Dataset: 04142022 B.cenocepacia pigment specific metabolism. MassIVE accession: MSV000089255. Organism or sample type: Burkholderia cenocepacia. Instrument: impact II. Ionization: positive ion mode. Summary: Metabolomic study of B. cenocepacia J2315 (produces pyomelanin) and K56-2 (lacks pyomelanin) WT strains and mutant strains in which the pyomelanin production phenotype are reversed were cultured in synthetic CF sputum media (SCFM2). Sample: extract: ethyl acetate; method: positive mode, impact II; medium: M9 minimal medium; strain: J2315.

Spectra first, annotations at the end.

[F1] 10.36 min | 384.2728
67.054 / 26 | 72.044 / 42 "C3H6NO+" | 79.054 / 64 "C6H7+" | 81.070 / 92 "C6H9+" | 83.085 / 52 "C6H11+" | 90.055 / 293 "C3H8NO2+" | 91.055 / 68 "C7H7+" | 93.070 / 108 "C7H9+" | 95.085 / 87 "C7H11+" | 105.070 / 34 | 107.085 / 72 "C8H11+" | 109.101 / 33 | 119.085 / 42 "C9H11+" | 121.101 / 204 "C9H13+" | 122.104 / 22 | 125.096 / 22 | 133.101 / 40 "C10H13+" | 135.116 / 135 "C10H15+" | 137.096 / 20 | 145.101 / 25 | 147.116 / 84 "C11H15+" | 149.132 / 37 | 159.116 / 28 | 161.132 / 24 | 163.111 / 22 | 165.127 / 20 | 259.205 / 28 | 277.216 / 172 "C18H29O2+" | 278.219 / 34 | 324.253 / 18 | 348.253 / 156 "C21H34NO3+ (2 H2O lost)" | 349.256 / 39 | 366.263 / 1000 "C21H36NO4+ (H2O lost)" | 367.266 / 253 | 368.270 / 55 | 384.274 / 113 "precursor"
[F2] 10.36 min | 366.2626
67.054 / 41 "C5H7+" | 72.045 / 83 "C3H6NO+" | 79.054 / 143 "C6H7+" | 81.070 / 209 "C6H9+" | 83.086 / 86 "C6H11+" | 90.055 / 252 "C3H8NO2+" | 91.054 / 121 "C7H7+" | 93.070 / 196 "C7H9+" | 95.085 / 175 "C7H11+" | 97.100 / 46 "C7H13+" | 105.070 / 71 "C8H9+" | 107.085 / 144 "C8H11+" | 109.101 / 56 "C8H13+" | 119.084 / 93 "C9H11+" | 121.101 / 327 "C9H13+" | 125.096 / 52 "C8H13O+" | 133.100 / 55 "C10H13+" | 135.117 / 275 "C10H15+" | 147.116 / 130 "C11H15+" | 149.133 / 63 "C11H17+" | 159.117 / 59 "C12H15+" | 259.205 / 68 "C18H27O+" | 277.216 / 517 "C18H29O2+ (C3H7NO2 lost)" | 278.220 / 68 | 306.242 / 80 "C19H32NO2+ (C2H4O2 lost)" | 324.253 / 62 "C19H34NO3+ (C2H2O lost)" | 348.254 / 380 "C21H34NO3+ (H2O lost)" | 349.256 / 91 | 366.264 / 1000 "precursor"
[F3] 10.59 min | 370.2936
67.054 / 33 | 69.070 / 43 "C5H9+" | 72.044 / 88 "C3H6NO+" | 79.054 / 30 | 81.070 / 122 "C6H9+" | 83.086 / 77 "C6H11+" | 90.055 / 1000 "C3H8NO2+" | 91.057 / 93 | 93.070 / 51 "C7H9+" | 95.085 / 184 "C7H11+" | 96.090 / 12 | 97.065 / 14 | 97.101 / 49 "C7H13+" | 105.070 / 21 | 107.086 / 42 "C8H11+" | 109.101 / 86 "C8H13+" | 111.080 / 14 | 111.116 / 15 | 119.085 / 23 | 121.101 / 36 | 123.117 / 28 | 133.101 / 20 | 135.117 / 21 | 147.116 / 15 | 149.132 / 21 | 161.131 / 10 | 163.148 / 12 | 175.147 / 11 | 263.236 / 23 | 334.274 / 65 "C21H36NO2+ (2 H2O lost)" | 335.277 / 22 | 352.284 / 360 "C21H38NO3+ (H2O lost)" | 353.288 / 95 | 354.292 / 19 | 370.295 / 713 "precursor"
[F4] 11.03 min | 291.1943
203.106 / 33 | 217.160 / 48 "C15H21O+ (C3H6O2 lost)" | 233.153 / 237 "C15H21O2+ (C3H6O lost)" | 234.156 / 49 | 249.184 / 1000 "C16H25O2+ (C2H2O lost)" | 250.189 / 141 | 291.196 / 437 "precursor"
[F5] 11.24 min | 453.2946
70.028 / 1000 "C3H4NO+" | 81.070 / 32 | 90.055 / 402 "C3H8NO2+" | 91.057 / 40 | 93.070 / 31 | 99.055 / 23 | 121.100 / 64 "C9H13+" | 135.117 / 41 "C10H15+" | 141.066 / 244 "C6H9N2O2+" | 142.067 / 26 | 147.117 / 22 | 159.076 / 895 "C6H11N2O3+" | 160.078 / 110 | 277.217 / 40 "C18H29O2+" | 346.238 / 105 "C21H32NO3+" | 364.248 / 246 "C21H34NO4+ (C3H7NO2 lost)" | 365.251 / 59 | 366.259 / 29 | 435.285 / 69 "C24H39N2O5+ (H2O lost)" | 436.290 / 28 | 453.296 / 30 "precursor"
[F6] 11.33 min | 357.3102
70.065 / 1000 "C4H8N+" | 71.067 / 141 | 95.086 / 44 "C7H11+" | 100.076 / 50 "C5H10NO+" | 112.076 / 636 "C6H10NO+" | 119.049 / 568 "C8H7O+" | 120.053 / 52 | 129.102 / 216 "C6H13N2O+" | 147.113 / 109 "C6H15N2O2+" | 221.117 / 63 | 268.264 / 68 "C17H34NO+ (C3H7NO2 lost)" | 339.300 / 777 "C20H39N2O2+ (H2O lost)" | 340.303 / 262 | 341.302 / 61 | 357.310 / 217 "precursor"
[F7] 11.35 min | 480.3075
69.069 / 32 | 81.069 / 52 "C6H9+" | 83.086 / 110 "C6H11+" | 95.085 / 104 "C7H11+" | 97.101 / 69 "C7H13+" | 109.101 / 59 "C8H13+" | 121.100 / 56 "C9H13+" | 135.117 / 69 "C10H15+" | 155.010 / 33 | 156.041 / 86 "C3H11NO4P+" | 325.274 / 1000 "C20H37O3+" | 326.277 / 284 | 327.280 / 152 | 480.308 / 70 "precursor"
[F8] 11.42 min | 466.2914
67.054 / 21 | 69.070 / 43 "C5H9+" | 79.054 / 18 | 81.070 / 73 "C6H9+" | 83.085 / 92 "C6H11+" | 93.069 / 34 | 95.085 / 92 "C7H11+" | 97.065 / 20 | 97.101 / 65 "C7H13+" | 98.984 / 79 "H4O4P+" | 107.085 / 41 "C8H11+" | 109.101 / 49 "C8H13+" | 111.118 / 22 | 121.101 / 50 "C9H13+" | 123.116 / 22 | 124.016 / 24 | 135.116 / 53 "C10H15+" | 142.026 / 24 | 155.011 / 52 "C3H8O5P+" | 173.021 / 30 | 198.053 / 23 | 213.160 / 44 | 216.063 / 65 | 233.227 / 15 | 251.236 / 22 | 254.247 / 32 | 294.278 / 141 "C19H36NO+" | 295.283 / 32 | 325.273 / 1000 "C20H37O3+" | 326.277 / 240 | 327.280 / 95 | 405.240 / 49 "C20H38O6P+ (C2H7NO lost)" | 406.243 / 21 | 448.282 / 126 "C22H43NO6P+ (H2O lost)" | 449.286 / 38 | 466.292 / 287 "precursor"
[F9] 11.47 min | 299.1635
77.038 / 32 | 79.054 / 37 | 81.069 / 26 | 91.054 / 274 "C7H7+" | 92.058 / 19 | 93.069 / 272 "C7H9+" | 94.073 / 31 | 95.085 / 60 "C7H11+" | 105.069 / 188 "C8H9+" | 106.074 / 18 | 107.085 / 33 | 109.066 / 20 | 109.101 / 66 "C8H13+" | 117.069 / 50 "C9H9+" | 119.049 / 1000 "C8H7O+" | 120.052 / 86 | 121.064 / 31 | 121.100 / 28 | 123.116 / 27 | 130.077 / 66 | 137.060 / 150 "C8H9O2+" | 137.096 / 39 | 138.062 / 23 | 143.085 / 34 | 145.100 / 359 "C11H13+" | 146.105 / 44
[F10] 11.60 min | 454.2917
71.085 / 46 "C5H11+" | 81.069 / 30 | 83.085 / 40 "C6H11+" | 85.101 / 103 "C6H13+" | 95.085 / 73 "C7H11+" | 97.101 / 27 | 98.984 / 75 "H4O4P+" | 109.101 / 30 | 123.116 / 23 | 124.007 / 43 | 155.009 / 51 "C3H8O5P+" | 198.053 / 19 | 216.062 / 60 "C5H15NO6P+" | 282.279 / 187 "C18H36NO+" | 283.283 / 50 | 313.273 / 1000 "C19H37O3+" | 314.277 / 243 | 315.280 / 76 | 393.238 / 52 "C19H38O6P+ (C2H7NO lost)" | 436.281 / 163 "C21H43NO6P+ (H2O lost)" | 437.283 / 36 | 454.292 / 308 "precursor"
[F11] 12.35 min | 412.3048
67.055 / 58 "C5H7+" | 69.070 / 48 "C5H9+" | 72.044 / 103 "C3H6NO+" | 79.054 / 51 "C6H7+" | 81.070 / 241 "C6H9+" | 83.085 / 146 "C6H11+" | 90.055 / 1000 "C3H8NO2+" | 91.056 / 135 | 93.070 / 66 "C7H9+" | 95.085 / 397 "C7H11+" | 97.101 / 103 "C7H13+" | 107.086 / 66 "C8H11+" | 109.101 / 166 "C8H13+" | 111.116 / 30 | 119.085 / 43 "C9H11+" | 121.101 / 87 "C9H13+" | 123.116 / 74 "C9H15+" | 133.102 / 36 | 135.116 / 57 "C10H15+" | 149.132 / 66 "C11H17+" | 161.132 / 30 | 245.226 / 33 | 255.231 / 40 | 263.236 / 71 "C18H31O+" | 281.247 / 44 "C18H33O2+" | 323.257 / 60 "C20H35O3+ (C3H7NO2 lost)" | 352.285 / 167 "C21H38NO3+ (C2H4O2 lost)" | 353.288 / 36 | 370.297 / 132 "C21H40NO4+ (C2H2O lost)" | 394.294 / 326 "C23H40NO4+ (H2O lost)" | 395.299 / 101 | 412.305 / 922 "precursor"
[F12] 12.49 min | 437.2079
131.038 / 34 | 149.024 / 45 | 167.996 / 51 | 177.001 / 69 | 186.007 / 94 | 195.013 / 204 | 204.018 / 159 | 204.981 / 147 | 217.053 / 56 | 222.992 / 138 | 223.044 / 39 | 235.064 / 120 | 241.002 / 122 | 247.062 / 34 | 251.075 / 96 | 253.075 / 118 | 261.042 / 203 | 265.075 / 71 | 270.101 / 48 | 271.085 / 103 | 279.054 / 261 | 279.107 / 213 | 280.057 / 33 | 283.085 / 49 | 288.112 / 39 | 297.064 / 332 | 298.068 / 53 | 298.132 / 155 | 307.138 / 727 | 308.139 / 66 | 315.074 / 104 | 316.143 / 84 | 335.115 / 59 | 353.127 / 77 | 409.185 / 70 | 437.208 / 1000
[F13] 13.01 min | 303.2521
67.054 / 92 "C5H7+" | 69.070 / 75 "C5H9+" | 71.085 / 278 "C5H11+" | 81.070 / 295 "C6H9+" | 83.086 / 82 "C6H11+" | 85.101 / 317 "C6H13+" | 95.085 / 704 "C7H11+" | 96.090 / 44 | 97.101 / 136 "C7H13+" | 99.116 / 46 | 109.100 / 341 "C8H13+" | 111.117 / 115 "C8H15+" | 113.132 / 35 | 123.117 / 168 "C9H15+" | 137.132 / 133 "C10H17+" | 193.194 / 59 "C14H25+" | 211.205 / 1000 "C14H27O+ (C3H8O3 lost)" | 212.209 / 147 | 229.216 / 94 "C14H29O2+ (C3H6O2 lost)" | 285.242 / 717 "C17H33O3+ (H2O lost)" | 286.245 / 142 | 301.142 / 115
[F14] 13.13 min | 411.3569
69.070 / 12 | 70.065 / 1000 "C4H8N+" | 71.067 / 115 | 72.071 / 33 | 79.054 / 13 | 81.069 / 18 | 83.086 / 26 | 88.075 / 28 | 95.085 / 26 | 97.101 / 21 | 100.075 / 56 "C5H10NO+" | 107.086 / 10 | 109.101 / 11 | 112.075 / 759 "C6H10NO+" | 113.078 / 112 | 114.081 / 33 | 121.101 / 10 | 129.102 / 251 "C6H13N2O+" | 130.088 / 31 | 130.102 / 36 | 147.113 / 118 "C6H15N2O2+" | 148.112 / 22 | 322.308 / 22 | 334.311 / 32 | 351.337 / 23 | 393.347 / 795 "C24H45N2O2+ (H2O lost)" | 394.349 / 310 | 395.353 / 84 | 396.353 / 26 | 411.357 / 309 "precursor"
[F15] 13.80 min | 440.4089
81.070 / 73 "C6H9+" | 83.085 / 25 | 84.081 / 87 "C5H10N+" | 85.065 / 139 "C5H9O+" | 95.085 / 36 "C7H11+" | 97.102 / 11 | 102.091 / 403 "C5H12NO+" | 103.094 / 24 | 123.117 / 74 "C9H15+" | 128.107 / 23 | 184.170 / 19 | 283.263 / 689 "C18H35O2+" | 284.267 / 128 | 300.290 / 35 "C18H38NO2+" | 340.321 / 354 "C21H42NO2+" | 341.324 / 71 | 440.409 / 1000 "precursor"
[F16] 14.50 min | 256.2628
69.070 / 64 "C5H9+" | 79.054 / 33 "C6H7+" | 81.070 / 73 "C6H9+" | 83.086 / 100 "C6H11+" | 85.101 / 30 "C6H13+" | 88.076 / 75 "C4H10NO+" | 93.069 / 67 "C7H9+" | 95.085 / 61 "C7H11+" | 97.065 / 45 "C6H9O+" | 97.102 / 64 "C7H13+" | 102.091 / 116 "C5H12NO+" | 107.085 / 59 "C8H11+" | 109.101 / 43 "C8H13+" | 116.107 / 42 "C6H14NO+" | 121.101 / 42 "C9H13+" | 135.115 / 36 "C10H15+" | 139.111 / 57 "C9H15O+" | 149.133 / 47 | 153.128 / 39 | 167.143 / 35 | 219.210 / 99 | 237.220 / 75 | 256.263 / 1000 "precursor"
[F17] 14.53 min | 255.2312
69.070 / 521 "C5H9+" | 71.086 / 392 "C5H11+" | 79.054 / 489 "C6H7+" | 81.070 / 654 "C6H9+" | 83.085 / 1000 "C6H11+" | 85.101 / 458 "C6H13+" | 88.075 / 399 | 91.054 / 266 "C7H7+" | 93.069 / 611 "C7H9+" | 95.086 / 930 "C7H11+" | 97.065 / 647 "C6H9O+" | 97.101 / 858 "C7H13+" | 102.091 / 358 | 107.085 / 792 "C8H11+" | 109.101 / 537 "C8H13+" | 111.080 / 452 "C7H11O+" | 121.100 / 562 "C9H13+" | 123.116 / 331 "C9H15+" | 125.096 / 375 "C8H13O+" | 135.116 / 599 "C10H15+" | 139.112 / 557 "C9H15O+" | 149.132 / 814 | 153.127 / 361 "C10H17O+" | 163.148 / 473 | 181.159 / 254 "C12H21O+ (C4H10O lost)" | 219.210 / 993 "C16H27+ (2 H2O lost)" | 237.221 / 863 "C16H29O+ (H2O lost)"
[F18] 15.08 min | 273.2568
67.054 / 79 "C5H7+" | 69.069 / 98 "C5H9+" | 79.054 / 148 "C6H7+" | 81.070 / 619 "C6H9+" | 83.085 / 112 "C6H11+" | 91.054 / 207 "C7H7+" | 93.070 / 407 "C7H9+" | 95.085 / 732 "C7H11+" | 97.101 / 94 "C7H13+" | 105.070 / 377 "C8H9+" | 107.086 / 702 "C8H11+" | 108.089 / 94 | 109.101 / 599 "C8H13+" | 110.105 / 74 | 119.086 / 303 "C9H11+" | 121.101 / 508 "C9H13+" | 122.104 / 73 | 123.117 / 508 "C9H15+" | 133.101 / 226 "C10H13+" | 135.117 / 334 "C10H15+" | 137.132 / 100 "C10H17+" | 147.117 / 236 "C11H15+" | 149.133 / 598 "C11H17+" | 150.135 / 122 | 151.148 / 79 "C11H19+" | 161.132 / 399 "C12H17+" | 163.148 / 371 "C12H19+" | 175.148 / 200 "C13H19+ (C7H14 lost)" | 177.164 / 156 "C13H21+ (C7H12 lost)" | 189.163 / 209 "C14H21+ (C6H12 lost)" | 190.167 / 58 | 191.179 / 143 "C14H23+ (C6H10 lost)" | 203.179 / 163 "C15H23+ (C5H10 lost)" | 217.194 / 398 "C16H25+ (C4H8 lost)" | 218.199 / 66 | 273.258 / 1000 "precursor"

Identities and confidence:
F1 (384.2728): Ion C21H38NO5+, likely [M+H]+ of C21H37NO5; structure open.
F2 (366.2626): Composition C21H36NO4+; not identified further.
F3 (370.2936): Composition C21H40NO4+; not identified further.
F4 (291.1943): Composition C18H27O3+; not identified further.
Possible structures (probability): COC(=O)CC(O)c1cc(C(C)(C)C)c(O)c(C(C)(C)C)c1 as [M+H-H2O]+: 0.08; 1-(3,5-ditert-butyl-4-hydroxyphenyl)butane-1,3-dione, CC(=O)CC(=O)c1cc(C(C)(C)C)c(O)c(C(C)(C)C)c1 as [M+H]+: 0.05; something else: 0.87
F5 (453.2946): Composition C24H41N2O6+; not identified further. Likely class: Carboxylic acids and derivatives.
F6 (357.3102): Ion C20H41N2O3+, likely [M+H]+ of C20H40N2O3; structure open.
F7 (480.3075): Composition C23H47NO7P+; not identified further.
F8 (466.2914): LPE 17:1, C22H44NO7P, [M+H]+; lysophosphatidylethanolamine by its class-specific fragments.
F9 (299.1635): Composition C19H23O3+; not identified further.
F10 (454.2917): Lipid: LPE 16:0 (C21H44NO7P, [M+H]+). Branching and the place of the chain on the backbone are not determined.
F11 (412.3048): Composition C23H42NO5+; not identified further. Likely class: Carboxylic acids and derivatives.
F12 (437.2079): No confident match or formula.
F13 (303.2521): MG 14:0, C17H34O4, [M+H]+ (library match).
F14 (411.3569): Ion C24H47N2O3+, likely [M+H]+ of C24H46N2O3; structure open.
F15 (440.4089): Ion C27H54NO3+, likely [M+H]+ of C27H53NO3; structure open.
Possible structures for C27H53NO3 [M+H]+ (probability): CCCCCCCCCCCCCCCC(=O)OCCN1C(C)(C)CC(O)CC1(C)C (in silico): 0.20; something else: 0.80
F16 (256.2628): Ion C16H34NO+, likely [M+H]+ of C16H33NO; structure open.
F17 (255.2312): Composition C16H31O2+; not identified further.
F18 (273.2568): Composition C20H33+; not identified further.
